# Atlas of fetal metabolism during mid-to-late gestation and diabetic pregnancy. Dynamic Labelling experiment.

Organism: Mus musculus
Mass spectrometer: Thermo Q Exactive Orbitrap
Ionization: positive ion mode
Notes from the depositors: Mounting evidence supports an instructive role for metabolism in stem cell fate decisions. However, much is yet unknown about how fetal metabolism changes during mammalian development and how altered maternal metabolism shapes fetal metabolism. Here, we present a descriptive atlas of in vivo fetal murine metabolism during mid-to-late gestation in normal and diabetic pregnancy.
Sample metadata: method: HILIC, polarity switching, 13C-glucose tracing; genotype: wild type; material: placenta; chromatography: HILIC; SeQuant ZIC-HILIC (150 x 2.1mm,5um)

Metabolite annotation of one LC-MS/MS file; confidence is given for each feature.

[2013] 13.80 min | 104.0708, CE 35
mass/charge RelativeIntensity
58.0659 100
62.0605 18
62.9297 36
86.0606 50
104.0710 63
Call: The ion is C4H10NO2+. Estimated probability 0.97.
Annotated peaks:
  58.0659 C3H8N+ (loss of CH2O2)
  62.0605 C2H8NO+ (loss of C2H2O)
  86.0606 C4H8NO+ (loss of H2O)
  104.0710 C4H10NO2+ (precursor)

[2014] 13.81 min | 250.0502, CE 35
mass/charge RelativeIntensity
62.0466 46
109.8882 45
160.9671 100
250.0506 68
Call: The ion is C7H17KNO4S+. This ion alone may not settle the call. Estimated probability 0.97.
Annotated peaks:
  160.9671 C3H6KO3S+ (loss of C4H11NO)
  250.0506 C7H17KNO4S+ (precursor)

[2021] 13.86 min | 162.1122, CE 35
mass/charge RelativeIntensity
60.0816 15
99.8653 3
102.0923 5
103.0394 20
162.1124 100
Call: The ion is C7H16NO3+. Estimated probability 1.00.
Annotated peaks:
  60.0816 C3H10N+
  102.0923 C5H12NO+ (loss of C2H4O2)
  103.0394 C4H7O3+ (loss of C3H9N)
  162.1124 C7H16NO3+ (precursor)
